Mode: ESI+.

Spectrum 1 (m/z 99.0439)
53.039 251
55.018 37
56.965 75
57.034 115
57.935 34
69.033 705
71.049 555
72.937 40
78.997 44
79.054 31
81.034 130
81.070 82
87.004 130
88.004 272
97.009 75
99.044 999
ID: The ion is C5H7O2+. (p = 1.00). Retention 0.8 min.
Annotated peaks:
- 99.044 C5H7O2+ precursor
- 81.034 C5H5O+ (H2O lost)
- 71.049 C4H7O+ (CO lost)
- 69.033 C4H5O+ (CH2O lost)
- 57.034 C3H5O+ (C2H2O lost)
- 55.018 C3H3O+ (C2H4O lost)
- 53.039 C4H5+ (CH2O2 lost)
Structure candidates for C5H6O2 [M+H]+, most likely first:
- Furfuryl alcohol, OCc1ccco1: 0.08
- 2-oxopent-3-enal, CC=CC(=O)C=O: 0.06
- 2H-pyran-5-one, O=C1C=CCOC1: 0.03
- something else: 0.83

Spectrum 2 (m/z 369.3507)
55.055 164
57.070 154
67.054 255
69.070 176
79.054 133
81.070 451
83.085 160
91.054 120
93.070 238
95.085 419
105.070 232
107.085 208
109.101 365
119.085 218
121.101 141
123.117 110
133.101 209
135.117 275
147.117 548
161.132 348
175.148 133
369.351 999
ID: The ion is C27H45+. Class: Steroids and steroid derivatives. (p = 1.00). Retention 0.9 min.
Annotated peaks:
- 369.351 C27H45+ precursor
- 175.148 C13H19+
- 161.132 C12H17+
- 147.117 C11H15+
- 135.117 C10H15+
- 133.101 C10H13+
- 123.117 C9H15+
- 121.101 C9H13+
- 119.085 C9H11+
- 109.101 C8H13+
- 107.085 C8H11+
- 105.070 C8H9+
- 95.085 C7H11+
- 93.070 C7H9+
- 91.054 C7H7+
- 83.085 C6H11+
- 81.070 C6H9+
- 79.054 C6H7+
- 69.070 C5H9+
- 67.054 C5H7+
- 57.070 C4H9+
- 55.055 C4H7+

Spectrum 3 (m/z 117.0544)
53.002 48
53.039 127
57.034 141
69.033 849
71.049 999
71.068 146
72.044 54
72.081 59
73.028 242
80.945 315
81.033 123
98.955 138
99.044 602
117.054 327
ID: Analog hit: Monomethyl glutaric acid | COC(=O)CCCC(=O)O | [M+H-H2O]+ | delta -12.0000 | -C. Ion formula C5H9O3+. The scaffold is a hypothesis. Retention 0.8 min.
Annotated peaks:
- 117.054 C5H9O3+ precursor
- 99.044 C5H7O2+ (H2O lost)
- 81.033 C5H5O+ (2 H2O lost)
- 73.028 C3H5O2+ (C2H4O lost)
- 71.049 C4H7O+ (CH2O2 lost)
- 69.033 C4H5O+ (CH4O2 lost)
- 57.034 C3H5O+ (C2H4O2 lost)
- 53.039 C4H5+ (CH2O2 + H2O lost)

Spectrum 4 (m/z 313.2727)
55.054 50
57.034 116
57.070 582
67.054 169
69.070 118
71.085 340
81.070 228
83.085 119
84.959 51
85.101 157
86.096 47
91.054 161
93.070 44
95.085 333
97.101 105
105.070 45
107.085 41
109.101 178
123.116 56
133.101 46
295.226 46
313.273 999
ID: The ion is C19H37O3+. Class: Glycerolipids. (p = 1.00). Retention 0.9 min.
Annotated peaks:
- 313.273 C19H37O3+ precursor
- 133.101 C10H13+
- 123.116 C9H15+
- 109.101 C8H13+
- 107.085 C8H11+
- 105.070 C8H9+
- 97.101 C7H13+
- 95.085 C7H11+
- 93.070 C7H9+
- 91.054 C7H7+
- 85.101 C6H13+
- 83.085 C6H11+
- 81.070 C6H9+
- 71.085 C5H11+
- 69.070 C5H9+
- 67.054 C5H7+
- 57.070 C4H9+
- 57.034 C3H5O+
- 55.054 C4H7+

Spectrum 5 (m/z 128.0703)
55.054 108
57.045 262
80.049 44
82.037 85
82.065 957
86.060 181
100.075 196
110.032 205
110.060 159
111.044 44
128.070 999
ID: The ion is C6H10NO2+. (p = 1.00). Retention 0.8 min.
Annotated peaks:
- 128.070 C6H10NO2+ precursor
- 111.044 C6H7O2+ (NH3 lost)
- 110.060 C6H8NO+ (H2O lost)
- 100.075 C5H10NO+ (CO lost)
- 86.060 C4H8NO+ (C2H2O lost)
- 82.065 C5H8N+ (CH2O2 lost)
- 80.049 C5H6N+ (CH4O2 lost)
- 55.054 C4H7+ (C2H3NO2 lost)

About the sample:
Sample origin: Mus musculus
Mass spectrometer: Q Exactive
Preparation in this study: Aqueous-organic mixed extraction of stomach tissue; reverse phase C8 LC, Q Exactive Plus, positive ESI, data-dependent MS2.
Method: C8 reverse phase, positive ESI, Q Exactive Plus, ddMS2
Material: stomach tissue
Project: Mice GIMap Stomach Positive
